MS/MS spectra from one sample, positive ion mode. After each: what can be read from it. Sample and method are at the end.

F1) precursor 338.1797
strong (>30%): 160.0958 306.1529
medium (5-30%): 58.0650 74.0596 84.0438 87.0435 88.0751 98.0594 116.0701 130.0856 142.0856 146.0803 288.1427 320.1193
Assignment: Ion formula C14H28NO8+; adduct and structure open. Likely class: Organooxygen compounds. Retention 131 s.
Annotated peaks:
- 58.0650 = C3H8N+
- 74.0596 = C3H8NO+
- 84.0438 = C4H6NO+
- 87.0435 = C4H7O2+
- 88.0751 = C4H10NO+
- 98.0594 = C5H8NO+
- 116.0701 = C5H10NO2+
- 130.0856 = C6H12NO2+
- 142.0856 = C7H12NO2+
- 146.0803 = C6H12NO3+
- 160.0958 = C7H14NO3+
- 288.1427 = C13H22NO6+ (CH6O2 lost)
- 306.1529 = C13H24NO7+ (CH4O lost)

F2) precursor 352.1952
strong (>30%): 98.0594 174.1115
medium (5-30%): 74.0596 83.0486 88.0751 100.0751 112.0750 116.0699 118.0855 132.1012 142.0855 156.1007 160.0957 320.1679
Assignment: C15H30NO8+; most likely C15H29NO8 as [M+H]+. No structure assigned. Likely class: Organooxygen compounds. Retention 132 s.
Annotated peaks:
- 74.0596 = C3H8NO+
- 83.0486 = C5H7O+
- 88.0751 = C4H10NO+
- 98.0594 = C5H8NO+
- 100.0751 = C5H10NO+
- 112.0750 = C6H10NO+
- 116.0699 = C5H10NO2+
- 118.0855 = C5H12NO2+
- 132.1012 = C6H14NO2+
- 142.0855 = C7H12NO2+
- 156.1007 = C8H14NO2+
- 160.0957 = C7H14NO3+
- 174.1115 = C8H16NO3+

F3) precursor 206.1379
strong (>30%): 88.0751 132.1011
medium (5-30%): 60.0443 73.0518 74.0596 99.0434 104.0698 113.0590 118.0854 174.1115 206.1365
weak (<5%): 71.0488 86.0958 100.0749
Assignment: Ion formula C9H20NO4+; adduct and structure open. Retention 132 s.
Annotated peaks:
- 60.0443 = C2H6NO+
- 71.0488 = C4H7O+
- 74.0596 = C3H8NO+
- 86.0958 = C5H12N+
- 88.0751 = C4H10NO+
- 99.0434 = C5H7O2+
- 100.0749 = C5H10NO+
- 104.0698 = C4H10NO2+
- 113.0590 = C6H9O2+ (C3H11NO2 lost)
- 118.0854 = C5H12NO2+ (C4H8O2 lost)
- 132.1011 = C6H14NO2+ (C3H6O2 lost)
- 174.1115 = C8H16NO3+ (CH4O lost)
- 206.1365 = C9H20NO4+ (precursor)

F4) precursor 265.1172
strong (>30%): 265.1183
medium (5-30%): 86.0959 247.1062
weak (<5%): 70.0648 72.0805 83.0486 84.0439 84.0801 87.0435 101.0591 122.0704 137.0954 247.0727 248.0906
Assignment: C13H17N2O4+; most likely C13H16N2O4 as [M+H]+. No structure assigned. Retention 132 s.
Annotated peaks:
- 70.0648 = C4H8N+
- 72.0805 = C4H10N+
- 83.0486 = C5H7O+
- 84.0439 = C4H6NO+
- 84.0801 = C5H10N+
- 86.0959 = C5H12N+
- 87.0435 = C4H7O2+
- 101.0591 = C5H9O2+
- 137.0954 = C9H13O+
- 247.1062 = C13H15N2O3+ (H2O lost)
- 248.0906 = C13H14NO4+ (NH3 lost)
- 265.1183 = C13H17N2O4+ (precursor)

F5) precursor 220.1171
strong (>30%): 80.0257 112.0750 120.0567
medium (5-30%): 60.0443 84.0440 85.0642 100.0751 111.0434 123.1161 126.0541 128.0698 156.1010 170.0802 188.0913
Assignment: C9H18NO5+; most likely C9H17NO5 as [M+H]+. No structure assigned. Likely class: Organooxygen compounds. Retention 133 s.
Annotated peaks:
- 60.0443 = C2H6NO+
- 80.0257 = C5H4O+•
- 84.0440 = C4H6NO+
- 85.0642 = C5H9O+
- 100.0751 = C5H10NO+
- 111.0434 = C6H7O2+
- 112.0750 = C6H10NO+
- 120.0567 = C8H8O+•
- 126.0541 = C6H8NO2+ (C3H10O3 lost)
- 128.0698 = C6H10NO2+ (C3H8O3 lost)
- 156.1010 = C8H14NO2+ (CH2O2 + H2O lost)
- 170.0802 = C8H12NO3+ (CH6O2 lost)
- 188.0913 = C8H14NO4+ (CH4O lost)

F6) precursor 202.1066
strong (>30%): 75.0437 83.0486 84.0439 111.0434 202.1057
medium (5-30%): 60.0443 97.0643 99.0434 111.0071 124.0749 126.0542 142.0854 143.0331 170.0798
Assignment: Ion formula C9H16NO4+; adduct and structure open. Retention 134 s.
Annotated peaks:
- 60.0443 = C2H6NO+
- 75.0437 = C3H7O2+
- 83.0486 = C5H7O+
- 84.0439 = C4H6NO+
- 97.0643 = C6H9O+
- 99.0434 = C5H7O2+
- 111.0071 = C5H3O3+ (C4H13NO lost)
- 111.0434 = C6H7O2+ (C3H9NO2 lost)
- 124.0749 = C7H10NO+ (C2H6O3 lost)
- 126.0542 = C6H8NO2+ (C3H8O2 lost)
- 142.0854 = C7H12NO2+ (C2H4O2 lost)
- 143.0331 = C6H7O4+ (C3H9N lost)
- 170.0798 = C8H12NO3+ (CH4O lost)
- 202.1057 = C9H16NO4+ (precursor)

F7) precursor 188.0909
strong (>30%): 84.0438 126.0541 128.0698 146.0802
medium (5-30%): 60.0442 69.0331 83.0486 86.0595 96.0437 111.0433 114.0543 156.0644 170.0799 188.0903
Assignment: Ion formula C8H14NO4+; adduct and structure open. Likely class: Organooxygen compounds. Possibly formed in the source. Retention 135 s.
Annotated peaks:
- 60.0442 = C2H6NO+
- 69.0331 = C4H5O+
- 83.0486 = C5H7O+
- 84.0438 = C4H6NO+
- 86.0595 = C4H8NO+
- 96.0437 = C5H6NO+ (C3H8O3 lost)
- 111.0433 = C6H7O2+ (C2H7NO2 lost)
- 114.0543 = C5H8NO2+ (C3H6O2 lost)
- 126.0541 = C6H8NO2+ (C2H6O2 lost)
- 128.0698 = C6H10NO2+ (C2H4O2 lost)
- 146.0802 = C6H12NO3+ (C2H2O lost)
- 156.0644 = C7H10NO3+ (CH4O lost)
- 170.0799 = C8H12NO3+ (H2O lost)
- 188.0903 = C8H14NO4+ (precursor)

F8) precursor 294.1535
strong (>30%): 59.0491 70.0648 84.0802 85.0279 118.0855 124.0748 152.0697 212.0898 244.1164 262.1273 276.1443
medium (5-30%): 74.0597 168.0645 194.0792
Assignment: C12H24NO7+; most likely C12H23NO7 as [M+H]+. No structure assigned. Retention 136 s.
Annotated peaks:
- 59.0491 = C3H7O+
- 70.0648 = C4H8N+
- 74.0597 = C3H8NO+
- 84.0802 = C5H10N+
- 85.0279 = C4H5O2+
- 118.0855 = C5H12NO2+
- 124.0748 = C7H10NO+
- 152.0697 = C8H10NO2+
- 244.1164 = C11H18NO5+ (CH6O2 lost)
- 262.1273 = C11H20NO6+ (CH4O lost)
- 276.1443 = C12H22NO6+ (H2O lost)

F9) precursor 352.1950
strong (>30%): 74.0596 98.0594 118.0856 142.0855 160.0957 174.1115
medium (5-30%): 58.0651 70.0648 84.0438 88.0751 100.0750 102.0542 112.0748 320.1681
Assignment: C15H30NO8+; most likely C15H29NO8 as [M+H]+. No structure assigned. Likely class: Organooxygen compounds. Retention 138 s.
Annotated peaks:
- 58.0651 = C3H8N+
- 70.0648 = C4H8N+
- 74.0596 = C3H8NO+
- 84.0438 = C4H6NO+
- 88.0751 = C4H10NO+
- 98.0594 = C5H8NO+
- 100.0750 = C5H10NO+
- 102.0542 = C4H8NO2+
- 112.0748 = C6H10NO+
- 118.0856 = C5H12NO2+
- 142.0855 = C7H12NO2+
- 160.0957 = C7H14NO3+
- 174.1115 = C8H16NO3+

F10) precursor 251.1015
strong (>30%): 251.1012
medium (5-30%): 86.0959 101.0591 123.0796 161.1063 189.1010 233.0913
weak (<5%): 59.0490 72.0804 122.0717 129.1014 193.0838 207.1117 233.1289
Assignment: Ion formula C12H15N2O4+; adduct and structure open. Retention 138 s.
Annotated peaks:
- 59.0490 = C3H7O+
- 72.0804 = C4H10N+
- 101.0591 = C5H9O2+
- 123.0796 = C8H11O+
- 161.1063 = C10H13N2+ (C2H2O4 lost)
- 189.1010 = C11H13N2O+ (CH2O3 lost)
- 207.1117 = C11H15N2O2+ (CO2 lost)
- 233.0913 = C12H13N2O3+ (H2O lost)
- 251.1012 = C12H15N2O4+ (precursor)

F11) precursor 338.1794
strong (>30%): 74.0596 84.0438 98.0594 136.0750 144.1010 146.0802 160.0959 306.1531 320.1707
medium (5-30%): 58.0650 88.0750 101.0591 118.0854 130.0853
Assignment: C14H28NO8+; most likely C14H27NO8 as [M+H]+. No structure assigned. Likely class: Organooxygen compounds. Retention 139 s.
Annotated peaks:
- 58.0650 = C3H8N+
- 74.0596 = C3H8NO+
- 84.0438 = C4H6NO+
- 88.0750 = C4H10NO+
- 98.0594 = C5H8NO+
- 101.0591 = C5H9O2+
- 118.0854 = C5H12NO2+
- 130.0853 = C6H12NO2+
- 136.0750 = C8H10NO+
- 144.1010 = C7H14NO2+
- 146.0802 = C6H12NO3+
- 160.0959 = C7H14NO3+
- 306.1531 = C13H24NO7+ (CH4O lost)
- 320.1707 = C14H26NO7+ (H2O lost)

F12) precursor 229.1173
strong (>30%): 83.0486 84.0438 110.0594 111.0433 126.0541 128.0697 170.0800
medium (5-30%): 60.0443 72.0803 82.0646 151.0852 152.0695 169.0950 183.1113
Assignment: Ion formula C10H17N2O4+; adduct and structure open. Retention 139 s.
Annotated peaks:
- 60.0443 = C2H6NO+
- 72.0803 = C4H10N+
- 82.0646 = C5H8N+
- 83.0486 = C5H7O+
- 84.0438 = C4H6NO+
- 110.0594 = C6H8NO+
- 111.0433 = C6H7O2+
- 126.0541 = C6H8NO2+
- 128.0697 = C6H10NO2+
- 151.0852 = C8H11N2O+ (C2H6O3 lost)
- 152.0695 = C8H10NO2+ (C2H7NO2 lost)
- 170.0800 = C8H12NO3+ (C2H5NO lost)
Chance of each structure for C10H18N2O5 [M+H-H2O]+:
- CC(=O)NC1C(O)OC(C)C(O)C1NC(C)=O, p=0.07
- 2,4-diacetamido-2,4,6-trideoxy-altrose, CC(=O)NC1C(C)OC(O)C(NC(C)=O)C1O, p=0.05
- none of these, p=0.88

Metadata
Source given for the study: environmental samples
Material: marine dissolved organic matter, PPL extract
Extract: PPL solid-phase extraction
Method: laboratory 16
Project: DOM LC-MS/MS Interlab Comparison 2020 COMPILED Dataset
